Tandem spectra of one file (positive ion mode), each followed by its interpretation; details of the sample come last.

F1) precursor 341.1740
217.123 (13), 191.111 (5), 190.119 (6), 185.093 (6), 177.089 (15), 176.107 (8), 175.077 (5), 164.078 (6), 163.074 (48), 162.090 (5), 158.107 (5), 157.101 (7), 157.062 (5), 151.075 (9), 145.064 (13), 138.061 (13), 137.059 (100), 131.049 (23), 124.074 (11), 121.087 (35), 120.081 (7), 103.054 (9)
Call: The ion is C21H25O4+. (p = 1.00). Eluted at 279 s.
Peak formulas, by exact mass: 103.054: C8H7+; 131.049: C9H7O+; 137.059: C8H9O2+; 145.064: C10H9O+ (C11H16O3 lost); 151.075: C9H11O2+ (C12H14O2 lost); 157.101: C12H13+ (C9H12O4 lost); 163.074: C10H11O2+ (C11H14O2 lost); 177.089: C11H13O2+ (C10H12O2 lost); 217.123: C14H17O2+ (C7H8O2 lost)

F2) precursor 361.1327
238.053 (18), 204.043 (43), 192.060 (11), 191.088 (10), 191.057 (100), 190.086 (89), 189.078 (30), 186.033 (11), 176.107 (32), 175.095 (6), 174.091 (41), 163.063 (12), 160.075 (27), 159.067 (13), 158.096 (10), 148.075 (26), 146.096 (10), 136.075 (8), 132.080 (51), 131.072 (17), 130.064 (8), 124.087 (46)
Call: Ion C17H21N4O3S+, likely [M+H]+ of C17H20N4O3S; structure open. (p = 0.92). Eluted at 280 s.
Structure candidates for C17H20N4O3S [M+H]+, most likely first: Cc1cc(C)nc(NS(=O)(=O)c2ccc3c(c2)C(C)(C)CC(=O)N3)n1 (in silico) (0.15); CC(=O)C=C(C)Nc1ccc(S(=O)(=O)Nc2nc(C)cc(C)n2)cc1 (0.04); something else (0.81)
Peak formulas, by exact mass: 124.087: C6H10N3+; 130.064: C9H8N+; 131.072: C9H9N+•; 132.080: C9H10N+; 136.075: C8H10NO+; 146.096: C10H12N+; 148.075: C9H10NO+; 158.096: C11H12N+; 160.075: C10H10NO+; 163.063: C9H9NO2+•; 174.091: C11H12NO+ (C6H9N3O2S lost); 176.107: C11H14NO+ (C6H7N3O2S lost); 190.086: C11H12NO2+ (C6H9N3OS lost); 238.053: C11H12NO3S+ (C6H9N3 lost)

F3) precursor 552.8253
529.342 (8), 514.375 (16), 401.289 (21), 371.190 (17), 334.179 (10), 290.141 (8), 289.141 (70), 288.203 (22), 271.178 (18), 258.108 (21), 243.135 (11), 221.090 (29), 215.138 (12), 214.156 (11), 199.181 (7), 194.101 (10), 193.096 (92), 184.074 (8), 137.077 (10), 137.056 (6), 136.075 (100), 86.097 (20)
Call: Unassigned. Eluted at 287 s.

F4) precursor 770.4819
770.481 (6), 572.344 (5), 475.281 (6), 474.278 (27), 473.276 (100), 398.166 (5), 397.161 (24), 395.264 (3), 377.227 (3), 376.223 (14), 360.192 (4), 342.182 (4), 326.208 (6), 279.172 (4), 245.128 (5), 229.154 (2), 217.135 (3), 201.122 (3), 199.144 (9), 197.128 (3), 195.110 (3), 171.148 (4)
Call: Ion C40H64N7O8+, likely [M+H]+ of C40H63N7O8; structure open. Likely class: Polypeptides. (p = 0.95). Eluted at 288 s.
Structure candidates for C40H63N7O8 [M+H]+, most likely first: CC(C)CC(NC(=O)C(Cc1ccccc1)NC(=O)C1CCCN1C(=O)C1CCCN1C(=O)C(NC(=O)C(NC(=O)C(N)C(C)C)C(C)C)C(C)C)C(=O)O (in silico) (0.15); something else (0.85)
Peak formulas, by exact mass: 199.144: C10H19N2O2+; 245.128: C14H17N2O2+; 572.344: C30H46N5O6+ (C10H18N2O2 lost); 770.481: C40H64N7O8+ precursor

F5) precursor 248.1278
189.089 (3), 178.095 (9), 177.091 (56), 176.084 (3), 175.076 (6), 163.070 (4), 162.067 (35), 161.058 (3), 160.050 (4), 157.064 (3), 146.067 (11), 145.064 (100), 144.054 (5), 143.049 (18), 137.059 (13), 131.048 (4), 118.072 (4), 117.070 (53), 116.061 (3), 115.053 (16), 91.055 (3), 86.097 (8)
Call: The ion is C14H18NO3+. (p = 0.99). Eluted at 288 s.
Peak formulas, by exact mass: 115.053: C9H7+ (C5H11NO3 lost); 117.070: C9H9+ (C5H9NO3 lost); 137.059: C8H9O2+ (C6H9NO lost); 143.049: C10H7O+ (C4H11NO2 lost); 145.064: C10H9O+ (C4H9NO2 lost); 162.067: C10H10O2+•; 175.076: C11H11O2+ (C3H7NO lost); 177.091: C11H13O2+ (C3H5NO lost)

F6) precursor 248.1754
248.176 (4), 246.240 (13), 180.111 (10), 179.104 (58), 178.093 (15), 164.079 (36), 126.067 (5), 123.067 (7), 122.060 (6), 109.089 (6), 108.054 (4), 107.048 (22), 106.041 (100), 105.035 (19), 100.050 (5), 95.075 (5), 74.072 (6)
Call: No annotation. Eluted at 303 s.

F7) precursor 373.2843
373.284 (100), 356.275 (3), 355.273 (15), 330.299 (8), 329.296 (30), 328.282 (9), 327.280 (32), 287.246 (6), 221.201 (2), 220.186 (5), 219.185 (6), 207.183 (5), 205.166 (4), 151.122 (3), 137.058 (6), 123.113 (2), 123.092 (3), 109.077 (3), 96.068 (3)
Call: Ion C23H37N2O2+, likely [M+H]+ of C23H36N2O2; structure open. (p = 0.90). Eluted at 315 s.
Peak formulas, by exact mass: 123.092: C7H11N2+; 151.122: C9H15N2+; 207.183: C13H23N2+ (C10H14O2 lost); 219.185: C14H23N2+ (C9H14O2 lost); 221.201: C14H25N2+ (C9H12O2 lost); 287.246: C19H31N2+ (C4H6O2 lost); 327.280: C22H35N2+ (CH2O2 lost); 329.296: C22H37N2+ (CO2 lost); 355.273: C23H35N2O+ (H2O lost); 373.284: C23H37N2O2+ precursor

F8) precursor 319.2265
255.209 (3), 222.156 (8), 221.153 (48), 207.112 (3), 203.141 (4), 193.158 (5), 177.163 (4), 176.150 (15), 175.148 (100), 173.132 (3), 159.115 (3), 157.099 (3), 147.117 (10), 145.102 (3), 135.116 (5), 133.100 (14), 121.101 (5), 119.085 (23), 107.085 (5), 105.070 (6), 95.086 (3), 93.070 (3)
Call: The ion is C20H31O3+. (p = 0.99). Eluted at 319 s.
Peak formulas, by exact mass: 105.070: C8H9+; 107.085: C8H11+; 119.085: C9H11+; 121.101: C9H13+ (C11H18O3 lost); 133.100: C10H13+ (C10H18O3 lost); 135.116: C10H15+ (C10H16O3 lost); 147.117: C11H15+ (C9H16O3 lost); 175.148: C13H19+ (C7H12O3 lost); 177.163: C13H21+ (C7H10O3 lost); 193.158: C13H21O+ (C7H10O2 lost); 221.153: C14H21O2+ (C6H10O lost)

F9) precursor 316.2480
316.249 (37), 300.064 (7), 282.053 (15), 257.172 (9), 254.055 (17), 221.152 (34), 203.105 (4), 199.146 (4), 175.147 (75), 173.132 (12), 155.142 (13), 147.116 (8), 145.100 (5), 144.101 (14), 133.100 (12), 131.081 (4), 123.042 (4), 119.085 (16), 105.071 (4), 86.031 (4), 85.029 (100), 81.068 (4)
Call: Level 3: CAR 10:0 | C17H33NO4 | [M+H]+. The spectrum gives chain length, not branching or attachment site. Eluted at 327 s.
Peak formulas, by exact mass: 85.029: C4H5O2+; 119.085: C9H11+ (C8H23NO4 lost); 133.100: C10H13+ (C7H21NO4 lost); 144.101: C7H14NO2+ (C10H20O2 lost); 145.100: C11H13+ (C6H21NO4 lost); 147.116: C11H15+ (C6H19NO4 lost); 155.142: C10H19O+ (C7H15NO3 lost); 173.132: C13H17+ (C4H17NO4 lost); 221.152: C14H21O2+ (C3H13NO2 lost); 316.249: C17H34NO4+ precursor

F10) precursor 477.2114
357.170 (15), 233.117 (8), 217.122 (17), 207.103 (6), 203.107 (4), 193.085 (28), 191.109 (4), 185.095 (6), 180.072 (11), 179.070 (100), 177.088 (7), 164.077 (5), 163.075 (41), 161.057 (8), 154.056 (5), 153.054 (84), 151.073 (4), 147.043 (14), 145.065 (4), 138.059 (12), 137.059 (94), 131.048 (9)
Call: Ion C25H33O9+, likely [M+H]+ of C25H32O9; structure open. (p = 1.00). Eluted at 332 s.
Structure candidates for C25H32O9 [M+H]+, most likely first: COc1cc(CCC(CC(CCc2cc(O)c(O)c(OC)c2)OC(C)=O)OC(C)=O)ccc1O (0.46); something else (0.54)
Peak formulas, by exact mass: 131.048: C9H7O+; 137.059: C8H9O2+; 145.065: C10H9O+; 147.043: C9H7O2+; 153.054: C8H9O3+; 163.075: C10H11O2+; 179.070: C10H11O3+; 185.095: C13H13O+; 193.085: C11H13O3+; 203.107: C13H15O2+; 217.122: C14H17O2+; 233.117: C14H17O3+; 357.170: C21H25O5+ (C4H8O4 lost)

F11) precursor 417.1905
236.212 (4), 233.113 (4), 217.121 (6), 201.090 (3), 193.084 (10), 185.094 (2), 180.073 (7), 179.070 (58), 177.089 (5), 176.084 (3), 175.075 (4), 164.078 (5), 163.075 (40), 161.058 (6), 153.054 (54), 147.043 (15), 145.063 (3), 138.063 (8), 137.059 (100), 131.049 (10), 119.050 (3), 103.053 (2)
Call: The ion is C23H29O7+. Likely class: Diarylheptanoids. (p = 1.00). Eluted at 333 s.
Peak formulas, by exact mass: 131.049: C9H7O+; 137.059: C8H9O2+; 147.043: C9H7O2+; 153.054: C8H9O3+; 161.058: C10H9O2+; 163.075: C10H11O2+; 179.070: C10H11O3+; 193.084: C11H13O3+; 217.121: C14H17O2+

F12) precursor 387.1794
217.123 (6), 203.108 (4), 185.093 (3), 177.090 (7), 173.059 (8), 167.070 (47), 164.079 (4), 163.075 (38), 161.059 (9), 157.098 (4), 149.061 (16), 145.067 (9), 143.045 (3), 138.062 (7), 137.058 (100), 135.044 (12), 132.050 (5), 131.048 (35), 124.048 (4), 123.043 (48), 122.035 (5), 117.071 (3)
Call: The ion is C22H27O6+. Likely class: Diarylheptanoids. (p = 1.00). Eluted at 335 s.
Structure candidates, most likely first: COc1cc(CCC(C=CCCc2ccc(O)c(O)c2)OC(C)=O)ccc1O as [M+H]+ (in silico) (0.09); COc1cc(CCC(CC(O)CCc2ccc(O)c(O)c2)OC(C)=O)ccc1O as [M+H-H2O]+ (in silico) (0.03); something else (0.88)
Peak formulas, by exact mass: 123.043: C7H7O2+; 131.048: C9H7O+; 135.044: C8H7O2+; 137.058: C8H9O2+; 161.059: C10H9O2+; 163.075: C10H11O2+; 167.070: C9H11O3+; 173.059: C11H9O2+; 177.090: C11H13O2+; 217.123: C14H17O2+ (C8H10O4 lost)

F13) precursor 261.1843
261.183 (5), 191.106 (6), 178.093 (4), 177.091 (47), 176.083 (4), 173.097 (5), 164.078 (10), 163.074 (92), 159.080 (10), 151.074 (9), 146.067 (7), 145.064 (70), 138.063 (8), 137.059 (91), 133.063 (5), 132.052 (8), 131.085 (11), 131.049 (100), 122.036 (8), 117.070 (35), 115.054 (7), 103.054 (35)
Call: The ion is C17H25O2+. (p = 1.00). Eluted at 336 s.
Peak formulas, by exact mass: 103.054: C8H7+ (C9H18O2 lost); 115.054: C9H7+ (C8H18O2 lost); 117.070: C9H9+ (C8H16O2 lost); 131.049: C9H7O+ (C8H18O lost); 131.085: C10H11+ (C7H14O2 lost); 133.063: C9H9O+ (C8H16O lost); 137.059: C8H9O2+ (C9H16 lost); 145.064: C10H9O+ (C7H16O lost); 151.074: C9H11O2+ (C8H14 lost); 159.080: C11H11O+ (C6H14O lost); 163.074: C10H11O2+ (C7H14 lost); 173.097: C12H13O+ (C5H12O lost); 177.091: C11H13O2+ (C6H12 lost); 191.106: C12H15O2+ (C5H10 lost); 261.183: C17H25O2+ precursor

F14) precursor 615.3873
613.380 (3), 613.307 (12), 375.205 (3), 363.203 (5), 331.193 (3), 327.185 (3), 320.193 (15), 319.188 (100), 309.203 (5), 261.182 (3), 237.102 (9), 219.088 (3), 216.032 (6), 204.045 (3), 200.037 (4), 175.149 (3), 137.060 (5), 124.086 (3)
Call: Ion C34H56NaO8+, likely [2M+Na]+ of C17H28O4; structure open. This ion alone may not settle the call. (p = 0.93). Eluted at 338 s.
Peak formulas, by exact mass: 137.060: C8H9O2+; 363.203: C17H31O8+

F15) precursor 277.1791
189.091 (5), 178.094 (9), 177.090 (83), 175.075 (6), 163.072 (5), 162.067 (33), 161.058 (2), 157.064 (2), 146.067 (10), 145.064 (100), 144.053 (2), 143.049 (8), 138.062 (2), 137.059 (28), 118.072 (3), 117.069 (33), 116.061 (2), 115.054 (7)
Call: 6-Gingerol, C17H26O4, [M+H-H2O]+, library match (level 2). SMILES CCCCCC(O)CC(=O)CCc1ccc(O)c(OC)c1 No standard was run, so an isomer is possible. Eluted at 343 s.
Peak formulas, by exact mass: 115.054: C9H7+ (C8H18O3 lost); 117.069: C9H9+ (C8H16O3 lost); 137.059: C8H9O2+ (C9H16O lost); 143.049: C10H7O+ (C7H18O2 lost); 145.064: C10H9O+ (C7H16O2 lost); 161.058: C10H9O2+ (C7H16O lost); 162.067: C10H10O2+•; 175.075: C11H11O2+ (C6H14O lost); 177.090: C11H13O2+ (C6H12O lost); 189.091: C12H13O2+ (C5H12O lost)

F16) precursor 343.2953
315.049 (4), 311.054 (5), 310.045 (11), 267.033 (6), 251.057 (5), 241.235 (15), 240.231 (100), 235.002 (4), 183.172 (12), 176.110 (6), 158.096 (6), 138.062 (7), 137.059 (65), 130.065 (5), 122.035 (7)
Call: The ion is C19H39N2O3+. (p = 0.94). Eluted at 343 s.
Peak formulas, by exact mass: 130.065: C9H8N+; 137.059: C8H9O2+; 158.096: C11H12N+ (C8H27NO3 lost); 240.231: C15H30NO+ (C4H9NO2 lost)

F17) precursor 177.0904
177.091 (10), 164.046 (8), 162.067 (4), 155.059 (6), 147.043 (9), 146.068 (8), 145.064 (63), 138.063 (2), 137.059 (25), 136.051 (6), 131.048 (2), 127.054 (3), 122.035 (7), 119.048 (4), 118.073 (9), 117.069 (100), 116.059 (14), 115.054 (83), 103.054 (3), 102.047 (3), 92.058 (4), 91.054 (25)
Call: The ion is C11H13O2+. (p = 1.00) Co-elutes with F15, which gives this ion as a fragment: possibly formed in the source. Eluted at 344 s.
Peak formulas, by exact mass: 91.054: C7H7+ (C4H6O2 lost); 115.054: C9H7+ (C2H6O2 lost); 117.069: C9H9+ (C2H4O2 lost); 119.048: C8H7O+ (C3H6O lost); 137.059: C8H9O2+ (C3H4 lost); 145.064: C10H9O+ (CH4O lost); 147.043: C9H7O2+ (C2H6 lost); 177.091: C11H13O2+ precursor

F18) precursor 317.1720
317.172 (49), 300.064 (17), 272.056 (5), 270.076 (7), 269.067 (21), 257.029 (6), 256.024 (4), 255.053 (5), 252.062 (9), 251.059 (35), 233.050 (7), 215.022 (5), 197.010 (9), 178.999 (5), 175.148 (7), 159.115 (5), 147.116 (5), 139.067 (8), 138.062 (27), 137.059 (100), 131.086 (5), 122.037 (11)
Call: Ion C17H26NaO4+, likely [M+Na]+ of C17H26O4; structure open. Likely class: Phenols. This ion alone may not settle the call. (p = 0.92). Eluted at 345 s.
Peak formulas, by exact mass: 122.037: C7H6O2+•; 131.086: C10H11+ (C7H15NaO4 lost); 137.059: C8H9O2+ (C9H17NaO2 lost); 147.116: C11H15+ (C6H11NaO4 lost); 159.115: C12H15+ (C5H11NaO4 lost); 175.148: C13H19+ (C4H7NaO4 lost); 317.172: C17H26NaO4+ precursor

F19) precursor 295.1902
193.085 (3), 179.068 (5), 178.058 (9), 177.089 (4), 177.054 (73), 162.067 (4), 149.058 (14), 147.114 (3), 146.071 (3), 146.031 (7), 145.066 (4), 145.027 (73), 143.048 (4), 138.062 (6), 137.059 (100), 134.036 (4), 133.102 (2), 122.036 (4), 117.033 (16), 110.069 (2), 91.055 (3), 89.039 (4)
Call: Ion C17H27O4+, likely [M+H]+ of C17H26O4; structure open. Likely class: Phenols. (p = 0.99). Eluted at 347 s.
Structure candidates for C17H26O4 [M+H]+, most likely first: 6-Gingerol, CCCCCC(O)CC(=O)CCc1ccc(O)c(OC)c1 (0.20); something else (0.80)
Peak formulas, by exact mass: 89.039: C7H5+; 117.033: C8H5O+ (C9H22O3 lost); 137.059: C8H9O2+ (C9H18O2 lost); 145.027: C9H5O2+ (C8H22O2 lost); 149.058: C9H9O2+ (C8H18O2 lost); 179.068: C10H11O3+ (C7H16O lost)

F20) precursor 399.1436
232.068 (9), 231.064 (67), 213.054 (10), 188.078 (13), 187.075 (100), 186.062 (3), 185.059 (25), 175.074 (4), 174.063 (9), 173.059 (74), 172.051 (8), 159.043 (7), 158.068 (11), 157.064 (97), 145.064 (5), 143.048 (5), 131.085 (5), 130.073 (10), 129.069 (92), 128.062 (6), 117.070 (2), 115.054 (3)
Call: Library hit: Deoxypodophyllotoxin; C22H22O7; [M+H]+; O(C)c1cc(C2c3cc4c(cc3CC3COC(=O)C32)OCO4)cc(OC)c1OC. A positional isomer or stereoisomer could give the same spectrum. Eluted at 351 s.
Peak formulas, by exact mass: 115.054: C9H7+; 117.070: C9H9+; 129.069: C10H9+; 131.085: C10H11+; 143.048: C10H7O+; 145.064: C10H9O+; 157.064: C11H9O+; 159.043: C10H7O2+; 173.059: C11H9O2+; 175.074: C11H11O2+; 185.059: C12H9O2+; 187.075: C12H11O2+; 213.054: C13H9O3+ (C9H14O4 lost); 231.064: C13H11O4+ (C9H12O3 lost)

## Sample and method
Instrument: maXis
This injection: method: C18 reverse phase UHPLC, maXis Impact HD, ESI positive, LC-MS/MS; run type: blank
Title: GFOP - Food - Italy - Italy plate1
Tags: food, Italy
Repository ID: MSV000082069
